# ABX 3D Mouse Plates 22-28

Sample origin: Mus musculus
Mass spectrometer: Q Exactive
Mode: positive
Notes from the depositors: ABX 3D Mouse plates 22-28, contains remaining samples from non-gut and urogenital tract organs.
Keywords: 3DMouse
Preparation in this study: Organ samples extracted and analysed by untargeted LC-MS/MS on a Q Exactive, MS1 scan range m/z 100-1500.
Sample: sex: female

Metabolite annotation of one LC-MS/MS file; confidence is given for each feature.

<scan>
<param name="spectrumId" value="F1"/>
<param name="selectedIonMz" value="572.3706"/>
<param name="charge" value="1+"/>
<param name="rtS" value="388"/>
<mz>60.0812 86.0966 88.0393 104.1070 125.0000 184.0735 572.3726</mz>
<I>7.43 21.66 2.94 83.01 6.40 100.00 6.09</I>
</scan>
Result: lysophosphatidylcholine; LPC 22:4; C30H54NO7P; [M+H]+. Double-bond position and branching are not determined.
Fragment ions: 60.0812 C3H10N+; 86.0966 C5H12N+; 104.1070 C5H14NO+; 125.0000 C2H6O4P+; 184.0735 C5H15NO4P+; 572.3726 precursor

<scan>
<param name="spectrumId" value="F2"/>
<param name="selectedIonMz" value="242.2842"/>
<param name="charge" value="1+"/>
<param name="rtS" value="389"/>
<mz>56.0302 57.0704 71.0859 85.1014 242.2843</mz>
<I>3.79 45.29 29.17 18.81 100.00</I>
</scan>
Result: Ion formula C16H36N+; adduct and structure open.
Fragment ions: 57.0704 C4H9+; 71.0859 C5H11+; 85.1014 C6H13+; 242.2843 precursor

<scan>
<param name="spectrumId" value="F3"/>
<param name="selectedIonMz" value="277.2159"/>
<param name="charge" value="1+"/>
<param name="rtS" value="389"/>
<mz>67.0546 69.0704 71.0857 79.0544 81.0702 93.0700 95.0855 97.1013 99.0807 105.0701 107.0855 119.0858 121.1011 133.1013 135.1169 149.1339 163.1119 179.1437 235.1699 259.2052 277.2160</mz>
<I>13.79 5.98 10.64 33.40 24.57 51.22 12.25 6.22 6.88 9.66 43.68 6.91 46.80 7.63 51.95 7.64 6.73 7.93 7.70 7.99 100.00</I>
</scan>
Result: Ion formula C18H29O2+; adduct and structure open. Likely class: Fatty Acyls.
Fragment ions: 67.0546 C5H7+; 69.0704 C5H9+; 71.0857 C5H11+; 79.0544 C6H7+; 81.0702 C6H9+; 93.0700 C7H9+; 95.0855 C7H11+; 97.1013 C7H13+; 99.0807 C6H11O+; 105.0701 C8H9+; 107.0855 C8H11+; 119.0858 C9H11+; 121.1011 C9H13+; 133.1013 C10H13+; 135.1169 C10H15+; 163.1119 C11H15O+; 179.1437 C12H19O+; 235.1699 C15H23O2+; 259.2052 C18H27O+; 277.2160 precursor

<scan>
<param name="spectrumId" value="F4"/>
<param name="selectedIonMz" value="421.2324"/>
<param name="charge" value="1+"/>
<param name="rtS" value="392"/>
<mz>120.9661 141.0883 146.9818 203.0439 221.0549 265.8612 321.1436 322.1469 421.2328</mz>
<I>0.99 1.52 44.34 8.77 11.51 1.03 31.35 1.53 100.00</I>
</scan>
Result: Ion C18H39NaO7P+, likely [M+Na]+ of C18H39O7P; structure open.
Fragment ions: 146.9818 C2H5NaO4P+; 203.0439 C6H13NaO4P+; 221.0549 C6H15NaO5P+; 321.1436 C12H27NaO6P+; 421.2328 precursor
Structure candidates for C18H39O7P [M+Na]+, most likely first: Tri(butoxyethyl)phosphate, CCCCOCCOP(=O)(OCCOCCCC)OCCOCCCC 0.17; something else 0.83

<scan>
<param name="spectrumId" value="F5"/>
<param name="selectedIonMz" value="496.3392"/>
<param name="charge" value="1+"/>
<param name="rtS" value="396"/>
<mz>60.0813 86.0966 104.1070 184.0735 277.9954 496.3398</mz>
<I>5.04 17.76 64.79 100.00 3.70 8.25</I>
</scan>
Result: [M+H]+ of LPC 16:0, C24H50NO7P (rule-based lipid annotation).
Fragment ions: 60.0813 C3H10N+; 86.0966 C5H12N+; 104.1070 C5H14NO+; 184.0735 C5H15NO4P+; 496.3398 precursor

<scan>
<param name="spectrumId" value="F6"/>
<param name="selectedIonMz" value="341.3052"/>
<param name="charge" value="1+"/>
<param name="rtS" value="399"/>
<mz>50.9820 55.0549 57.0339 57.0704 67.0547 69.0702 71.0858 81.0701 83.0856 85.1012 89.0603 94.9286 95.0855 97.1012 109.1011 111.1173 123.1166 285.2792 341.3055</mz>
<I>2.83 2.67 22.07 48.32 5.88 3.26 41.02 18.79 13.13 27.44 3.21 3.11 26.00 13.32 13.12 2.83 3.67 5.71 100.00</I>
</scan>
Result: Ion formula C21H41O3+; adduct and structure open.
Fragment ions: 55.0549 C4H7+; 57.0339 C3H5O+; 57.0704 C4H9+; 67.0547 C5H7+; 69.0702 C5H9+; 71.0858 C5H11+; 81.0701 C6H9+; 83.0856 C6H11+; 85.1012 C6H13+; 95.0855 C7H11+; 97.1012 C7H13+; 109.1011 C8H13+; 111.1173 C8H15+; 123.1166 C9H15+; 285.2792 C18H37O2+; 341.3055 precursor

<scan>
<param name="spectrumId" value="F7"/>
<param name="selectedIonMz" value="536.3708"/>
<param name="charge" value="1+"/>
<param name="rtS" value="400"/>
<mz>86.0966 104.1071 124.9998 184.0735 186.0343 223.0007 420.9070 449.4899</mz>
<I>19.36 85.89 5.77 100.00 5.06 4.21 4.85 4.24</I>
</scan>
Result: LPC 19:1, C27H54NO7P, [M+H]+; lysophosphatidylcholine by its class-specific fragments. The chain is known only by its carbons and double bonds.
Fragment ions: 86.0966 C5H12N+; 104.1071 C5H14NO+; 124.9998 C2H6O4P+; 184.0735 C5H15NO4P+; 223.0007 C6H8O7P+

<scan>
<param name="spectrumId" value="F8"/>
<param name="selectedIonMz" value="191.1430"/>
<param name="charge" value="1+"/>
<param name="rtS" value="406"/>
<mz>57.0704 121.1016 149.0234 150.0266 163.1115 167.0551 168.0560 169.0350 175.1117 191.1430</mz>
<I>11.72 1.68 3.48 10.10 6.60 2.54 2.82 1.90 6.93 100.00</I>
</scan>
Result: Ion formula C13H19O+; adduct and structure open.
Fragment ions: 57.0704 C4H9+; 121.1016 C9H13+; 163.1115 C11H15O+; 175.1117 C12H15O+; 191.1430 precursor

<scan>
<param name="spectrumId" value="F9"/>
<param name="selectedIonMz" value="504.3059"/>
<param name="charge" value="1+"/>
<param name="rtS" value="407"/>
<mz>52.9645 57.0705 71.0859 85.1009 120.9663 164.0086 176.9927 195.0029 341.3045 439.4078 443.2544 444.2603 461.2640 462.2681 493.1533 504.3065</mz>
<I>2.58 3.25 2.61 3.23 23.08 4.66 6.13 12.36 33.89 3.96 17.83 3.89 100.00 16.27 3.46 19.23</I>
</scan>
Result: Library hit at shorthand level: LPE 18:0 | C23H48NO7P | [M+Na]+.
Fragment ions: 164.0086 C2H8NNaO4P+; 176.9927 C3H7NaO5P+; 195.0029 C3H9NaO6P+; 341.3045 C21H41O3+; 443.2544 C21H41NaO6P+; 461.2640 C21H43NaO7P+; 504.3065 precursor

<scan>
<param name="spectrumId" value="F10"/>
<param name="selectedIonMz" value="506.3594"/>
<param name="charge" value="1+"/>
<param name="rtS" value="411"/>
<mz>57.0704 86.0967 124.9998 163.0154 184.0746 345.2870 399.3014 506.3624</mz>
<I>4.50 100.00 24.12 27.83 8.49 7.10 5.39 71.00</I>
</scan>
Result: Ion formula C26H53NO6P+; adduct and structure open. Likely class: Glycerophospholipids.
Fragment ions: 57.0704 C4H9+; 86.0967 C5H12N+; 124.9998 C2H6O4P+; 163.0154 C5H8O4P+; 399.3014 C23H44O3P+; 506.3624 precursor

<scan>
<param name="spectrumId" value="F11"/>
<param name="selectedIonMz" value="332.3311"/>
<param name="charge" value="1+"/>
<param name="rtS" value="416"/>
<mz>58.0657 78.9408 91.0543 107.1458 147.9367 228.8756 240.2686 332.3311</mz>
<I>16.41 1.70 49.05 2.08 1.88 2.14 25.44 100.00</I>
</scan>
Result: Ion formula C23H42N+; adduct and structure open. Likely class: Benzene and substituted derivatives.
Fragment ions: 58.0657 C3H8N+; 91.0543 C7H7+; 240.2686 C16H34N+; 332.3311 precursor

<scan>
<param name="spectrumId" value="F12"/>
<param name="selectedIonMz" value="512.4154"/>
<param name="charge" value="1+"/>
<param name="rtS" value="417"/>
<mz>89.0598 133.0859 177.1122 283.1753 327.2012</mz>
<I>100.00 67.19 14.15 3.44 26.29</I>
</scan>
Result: Ion C26H58NO8+, likely [M+NH4]+ of C26H54O8; structure open.
Fragment ions: 89.0598 C4H9O2+; 133.0859 C6H13O3+; 177.1122 C8H17O4+; 327.2012 C14H31O8+
Structure candidates for C26H54O8 [M+NH4]+, most likely first: Dodecylheptaglycol, CCCCCCCCCCCCOCCOCCOCCOCCOCCOCCOCCO 0.30; CCCCCCCCCCC(C)OCCOCCOCCOCCOCCOCCOCCO (in silico) 0.05; something else 0.65

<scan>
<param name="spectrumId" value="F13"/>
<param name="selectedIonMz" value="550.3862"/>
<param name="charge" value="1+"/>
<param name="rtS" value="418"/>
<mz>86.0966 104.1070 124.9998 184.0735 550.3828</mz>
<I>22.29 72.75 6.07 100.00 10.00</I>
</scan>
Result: Level 3: LPC 20:1 | C28H56NO7P | [M+H]+. The chain is known only by its carbons and double bonds.
Fragment ions: 86.0966 C5H12N+; 104.1070 C5H14NO+; 124.9998 C2H6O4P+; 184.0735 C5H15NO4P+; 550.3828 precursor

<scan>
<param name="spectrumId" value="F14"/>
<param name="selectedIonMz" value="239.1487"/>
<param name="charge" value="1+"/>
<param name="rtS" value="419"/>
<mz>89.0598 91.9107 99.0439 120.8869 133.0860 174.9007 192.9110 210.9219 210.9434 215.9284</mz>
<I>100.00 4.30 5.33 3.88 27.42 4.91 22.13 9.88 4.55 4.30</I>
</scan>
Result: Ion formula C10H23O6+; adduct and structure open. Likely class: Organooxygen compounds. May be an in-source fragment.
Fragment ions: 89.0598 C4H9O2+; 99.0439 C5H7O2+; 133.0860 C6H13O3+

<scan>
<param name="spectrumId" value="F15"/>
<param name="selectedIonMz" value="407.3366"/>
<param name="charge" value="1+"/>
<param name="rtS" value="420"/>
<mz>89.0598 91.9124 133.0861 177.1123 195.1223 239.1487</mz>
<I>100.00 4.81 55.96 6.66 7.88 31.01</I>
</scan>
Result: [M+H]+ of C22H46O6. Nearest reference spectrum Laureth-5, CCCCCCCCCCCCOCCOCCOCCOCCOCCO; the fit is partial, so an isomer is as likely. Branching and double-bond position are not determined by this spectrum.
Fragment ions: 195.1223 C8H19O5+; 239.1487 C10H23O6+

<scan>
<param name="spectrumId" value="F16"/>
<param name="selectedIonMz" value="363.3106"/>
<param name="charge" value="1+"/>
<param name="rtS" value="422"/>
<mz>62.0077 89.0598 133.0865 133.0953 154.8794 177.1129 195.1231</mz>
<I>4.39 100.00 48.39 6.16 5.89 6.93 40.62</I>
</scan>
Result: Ion C20H43O5+, likely [M+H]+ of C20H42O5; structure open. Likely class: Organooxygen compounds.
Fragment ions: 195.1231 C8H19O5+
Structure candidates for C20H42O5 [M+H]+, most likely first: 3,6,9,12-Tetraoxatetracosan-1-ol, CCCCCCCCCCCCOCCOCCOCCOCCO 0.30; 2-[2-[2-(2-dodecan-2-yloxyethoxy)ethoxy]ethoxy]ethanol, CCCCCCCCCCC(C)OCCOCCOCCOCCO 0.08; something else 0.62

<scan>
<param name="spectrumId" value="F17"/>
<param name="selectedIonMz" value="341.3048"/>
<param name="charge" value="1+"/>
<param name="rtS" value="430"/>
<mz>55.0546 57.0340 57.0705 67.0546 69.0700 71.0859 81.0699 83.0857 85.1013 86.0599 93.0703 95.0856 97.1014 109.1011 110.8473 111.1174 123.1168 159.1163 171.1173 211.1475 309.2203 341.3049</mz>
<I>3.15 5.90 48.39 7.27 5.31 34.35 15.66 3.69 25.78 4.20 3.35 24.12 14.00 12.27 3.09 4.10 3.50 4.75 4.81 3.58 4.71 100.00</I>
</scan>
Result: Ion formula C21H41O3+; adduct and structure open. Likely class: Glycerolipids.
Fragment ions: 55.0546 C4H7+; 57.0340 C3H5O+; 57.0705 C4H9+; 67.0546 C5H7+; 69.0700 C5H9+; 71.0859 C5H11+; 81.0699 C6H9+; 83.0857 C6H11+; 85.1013 C6H13+; 93.0703 C7H9+; 95.0856 C7H11+; 97.1014 C7H13+; 109.1011 C8H13+; 111.1174 C8H15+; 123.1168 C9H15+; 159.1163 C12H15+; 341.3049 precursor

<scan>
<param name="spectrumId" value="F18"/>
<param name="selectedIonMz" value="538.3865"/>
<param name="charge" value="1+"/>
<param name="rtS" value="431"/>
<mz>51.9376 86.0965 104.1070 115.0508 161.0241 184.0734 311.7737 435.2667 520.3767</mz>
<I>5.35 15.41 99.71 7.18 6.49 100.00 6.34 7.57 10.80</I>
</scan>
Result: Fragments are those of a lysophosphatidylcholine. Mass fits LPC 19:0, C27H56NO7P, as [M+H]+. The spectrum gives chain length, not branching or attachment site.
Fragment ions: 86.0965 C5H12N+; 104.1070 C5H14NO+; 161.0241 C9H5O3+; 184.0734 C5H15NO4P+; 520.3767 C27H55NO6P+

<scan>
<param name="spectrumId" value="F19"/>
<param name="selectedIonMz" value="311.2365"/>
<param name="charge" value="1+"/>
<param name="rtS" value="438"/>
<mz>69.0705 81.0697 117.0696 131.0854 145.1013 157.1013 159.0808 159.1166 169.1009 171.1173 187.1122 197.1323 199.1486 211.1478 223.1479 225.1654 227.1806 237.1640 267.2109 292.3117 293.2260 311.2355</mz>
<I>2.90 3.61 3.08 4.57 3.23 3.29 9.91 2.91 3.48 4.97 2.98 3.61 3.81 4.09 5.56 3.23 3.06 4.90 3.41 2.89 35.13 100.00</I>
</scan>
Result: Ion formula C22H31O+; adduct and structure open.
Fragment ions: 69.0705 C5H9+; 81.0697 C6H9+; 117.0696 C9H9+; 131.0854 C10H11+; 145.1013 C11H13+; 157.1013 C12H13+; 159.0808 C11H11O+; 159.1166 C12H15+; 169.1009 C13H13+; 171.1173 C13H15+; 187.1122 C13H15O+; 197.1323 C15H17+; 199.1486 C15H19+; 211.1478 C16H19+; 223.1479 C17H19+; 237.1640 C18H21+; 267.2109 C20H27+; 293.2260 C22H29+; 311.2355 precursor

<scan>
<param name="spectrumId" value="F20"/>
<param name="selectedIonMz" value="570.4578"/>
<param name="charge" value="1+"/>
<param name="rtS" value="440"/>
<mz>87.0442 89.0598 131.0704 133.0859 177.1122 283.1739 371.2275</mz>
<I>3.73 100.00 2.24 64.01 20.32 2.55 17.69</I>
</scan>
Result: Ion C29H64NO9+, likely [M+NH4]+ of C29H60O9; structure open.
Fragment ions: 89.0598 C4H9O2+; 133.0859 C6H13O3+; 177.1122 C8H17O4+; 371.2275 C16H35O9+
Structure candidates for C29H60O9 [M+NH4]+, most likely first: CCCCCCCCCCCC(C)OCCOCCOCCOCCOCCOCCOCCOCCO 0.26; CCCCCCCCCCCCCOCCOCCOCCOCCOCCOCCOCCOCCO 0.14; CCCCCCCCCCC(CC)OCCOCCOCCOCCOCCOCCOCCOCCO (in silico) 0.04; CCCCCCC(CCCCCC)OCCOCCOCCOCCOCCOCCOCCOCCO (in silico) 0.03; something else 0.53

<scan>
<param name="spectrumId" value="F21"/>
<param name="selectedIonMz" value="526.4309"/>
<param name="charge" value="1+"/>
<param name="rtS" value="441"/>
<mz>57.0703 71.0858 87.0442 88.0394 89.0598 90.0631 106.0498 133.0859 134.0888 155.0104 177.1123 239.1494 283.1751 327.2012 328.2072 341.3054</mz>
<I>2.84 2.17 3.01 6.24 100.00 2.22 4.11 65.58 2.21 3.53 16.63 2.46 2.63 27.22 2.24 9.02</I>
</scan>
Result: Ion C27H60NO8+, likely [M+NH4]+ of C27H56O8; structure open. Likely class: Organooxygen compounds.
Fragment ions: 327.2012 C14H31O8+
Structure candidates for C27H56O8 [M+NH4]+, most likely first: CCCCCCCCCCCCCOCCOCCOCCOCCOCCOCCOCCO 0.19; CCCCCCCCCCCC(C)OCCOCCOCCOCCOCCOCCOCCO (in silico) 0.10; something else 0.71

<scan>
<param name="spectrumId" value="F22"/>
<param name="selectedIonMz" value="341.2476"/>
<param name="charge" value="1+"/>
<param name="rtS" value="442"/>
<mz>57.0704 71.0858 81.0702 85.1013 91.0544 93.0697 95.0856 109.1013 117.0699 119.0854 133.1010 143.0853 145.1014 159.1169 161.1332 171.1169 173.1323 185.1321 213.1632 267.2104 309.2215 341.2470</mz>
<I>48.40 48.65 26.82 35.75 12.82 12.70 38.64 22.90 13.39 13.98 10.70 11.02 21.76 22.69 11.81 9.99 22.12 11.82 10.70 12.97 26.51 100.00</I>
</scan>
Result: Tentative composition C23H33O2+.
Fragment ions: 57.0704 C4H9+; 71.0858 C5H11+; 81.0702 C6H9+; 85.1013 C6H13+; 91.0544 C7H7+; 93.0697 C7H9+; 95.0856 C7H11+; 109.1013 C8H13+; 117.0699 C9H9+; 119.0854 C9H11+; 133.1010 C10H13+; 143.0853 C11H11+; 145.1014 C11H13+; 159.1169 C12H15+; 161.1332 C12H17+; 171.1169 C13H15+; 173.1323 C13H17+; 185.1321 C14H17+; 213.1632 C16H21+; 267.2104 C20H27+; 309.2215 C22H29O+; 341.2470 precursor

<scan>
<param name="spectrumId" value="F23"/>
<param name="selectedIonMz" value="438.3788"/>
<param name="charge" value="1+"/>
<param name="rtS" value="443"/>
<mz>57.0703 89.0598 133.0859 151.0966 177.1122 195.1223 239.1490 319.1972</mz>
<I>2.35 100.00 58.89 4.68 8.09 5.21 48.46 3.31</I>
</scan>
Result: Ion C23H52NO6+, likely [M+NH4]+ of C23H48O6; structure open.
Fragment ions: 151.0966 C6H15O4+; 195.1223 C8H19O5+; 239.1490 C10H23O6+
Structure candidates for C23H48O6 [M+NH4]+, most likely first: 2-[2-[2-[2-(2-tridecoxyethoxy)ethoxy]ethoxy]ethoxy]ethanol, CCCCCCCCCCCCCOCCOCCOCCOCCOCCO 0.14; CCCCCCCCCCCC(C)OCCOCCOCCOCCOCCO (in silico) 0.09; CCCCCCCC(CCCCC)OCCOCCOCCOCCOCCO 0.03; something else 0.74

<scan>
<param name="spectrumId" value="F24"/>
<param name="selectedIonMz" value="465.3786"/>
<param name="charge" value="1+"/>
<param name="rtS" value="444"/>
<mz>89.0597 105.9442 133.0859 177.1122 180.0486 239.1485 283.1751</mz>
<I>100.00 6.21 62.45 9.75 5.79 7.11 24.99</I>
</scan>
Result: Ion C25H53O7+, likely [M+H]+ of C25H52O7; structure open. Likely class: Organooxygen compounds.
Fragment ions: 239.1485 C10H23O6+; 283.1751 C12H27O7+
Structure candidates for C25H52O7 [M+H]+, most likely first: CCCCCCCCCCCCCOCCOCCOCCOCCOCCOCCO 0.18; CCCCCCCCCCCC(C)OCCOCCOCCOCCOCCOCCO (in silico) 0.09; something else 0.73

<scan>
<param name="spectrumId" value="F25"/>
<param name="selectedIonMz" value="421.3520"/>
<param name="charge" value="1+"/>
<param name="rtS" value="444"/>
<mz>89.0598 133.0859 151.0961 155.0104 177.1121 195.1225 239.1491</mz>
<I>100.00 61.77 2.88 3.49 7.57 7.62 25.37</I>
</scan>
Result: Ion C23H49O6+, likely [M+H]+ of C23H48O6; structure open.
Fragment ions: 195.1225 C8H19O5+; 239.1491 C10H23O6+
Structure candidates for C23H48O6 [M+H]+, most likely first: 2-[2-[2-[2-(2-tridecoxyethoxy)ethoxy]ethoxy]ethoxy]ethanol, CCCCCCCCCCCCCOCCOCCOCCOCCOCCO 0.16; CCCCCCCCCCCC(C)OCCOCCOCCOCCOCCO (in silico) 0.08; something else 0.76
